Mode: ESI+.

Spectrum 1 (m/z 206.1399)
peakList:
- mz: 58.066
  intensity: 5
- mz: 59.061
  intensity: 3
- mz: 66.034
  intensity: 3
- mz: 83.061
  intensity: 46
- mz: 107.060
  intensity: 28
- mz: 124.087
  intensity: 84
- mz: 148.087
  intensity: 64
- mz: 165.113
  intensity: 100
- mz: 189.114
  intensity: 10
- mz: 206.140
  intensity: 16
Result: The ion is C10H16N5+. Retention time: 710 s.
Fragment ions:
- 58.066 C3H8N+
- 83.061 C4H7N2+
- 107.060 C6H7N2+ (loss of C4H9N3)
- 124.087 C6H10N3+ (loss of C4H6N2)
- 148.087 C8H10N3+ (loss of C2H6N2)
- 165.113 C8H13N4+ (loss of C2H3N)
- 189.114 C10H13N4+ (loss of NH3)
- 206.140 C10H16N5+ (precursor)

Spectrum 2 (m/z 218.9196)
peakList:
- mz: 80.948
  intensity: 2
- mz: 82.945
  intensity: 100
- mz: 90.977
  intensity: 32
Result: Not annotated. Retention time: 709 s.

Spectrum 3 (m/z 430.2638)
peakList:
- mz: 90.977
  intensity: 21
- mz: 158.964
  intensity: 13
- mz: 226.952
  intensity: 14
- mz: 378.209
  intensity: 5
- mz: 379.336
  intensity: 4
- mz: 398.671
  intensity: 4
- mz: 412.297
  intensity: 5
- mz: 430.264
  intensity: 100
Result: Unknown. Retention time: 480 s.

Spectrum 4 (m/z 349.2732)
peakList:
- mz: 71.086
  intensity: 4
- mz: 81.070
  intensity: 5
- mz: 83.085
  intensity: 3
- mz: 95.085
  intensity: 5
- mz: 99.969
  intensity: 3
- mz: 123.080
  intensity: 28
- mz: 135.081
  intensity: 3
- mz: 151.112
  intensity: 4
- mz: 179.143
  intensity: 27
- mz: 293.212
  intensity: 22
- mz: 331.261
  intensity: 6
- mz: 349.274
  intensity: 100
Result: The ion is C22H37O3+. Retention time: 480 s.
Fragment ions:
- 71.086 C5H11+
- 81.070 C6H9+
- 83.085 C6H11+
- 95.085 C7H11+
- 123.080 C8H11O+
- 135.081 C9H11O+
- 151.112 C10H15O+
- 179.143 C12H19O+
- 293.212 C18H29O3+ (loss of C4H8)
- 349.274 C22H37O3+ (precursor)

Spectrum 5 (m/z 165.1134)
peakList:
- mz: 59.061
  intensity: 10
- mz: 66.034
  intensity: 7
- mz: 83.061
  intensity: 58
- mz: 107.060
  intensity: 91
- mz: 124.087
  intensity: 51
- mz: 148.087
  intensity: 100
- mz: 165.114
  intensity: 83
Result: The ion is C8H13N4+. Retention time: 708 s.
Fragment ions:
- 59.061 C2H7N2+
- 66.034 C4H4N+ (loss of C4H9N3)
- 83.061 C4H7N2+ (loss of C4H6N2)
- 107.060 C6H7N2+ (loss of C2H6N2)
- 124.087 C6H10N3+ (loss of C2H3N)
- 148.087 C8H10N3+ (loss of NH3)
- 165.114 C8H13N4+ (precursor)

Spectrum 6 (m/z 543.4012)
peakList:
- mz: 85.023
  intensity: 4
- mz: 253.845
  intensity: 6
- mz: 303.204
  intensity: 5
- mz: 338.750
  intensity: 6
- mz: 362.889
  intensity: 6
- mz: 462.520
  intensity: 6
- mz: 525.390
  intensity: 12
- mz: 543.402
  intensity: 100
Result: No confident match or formula. Retention time: 498 s.

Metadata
Source given for the study: environmental samples
MS platform: Q Exactive
Preparation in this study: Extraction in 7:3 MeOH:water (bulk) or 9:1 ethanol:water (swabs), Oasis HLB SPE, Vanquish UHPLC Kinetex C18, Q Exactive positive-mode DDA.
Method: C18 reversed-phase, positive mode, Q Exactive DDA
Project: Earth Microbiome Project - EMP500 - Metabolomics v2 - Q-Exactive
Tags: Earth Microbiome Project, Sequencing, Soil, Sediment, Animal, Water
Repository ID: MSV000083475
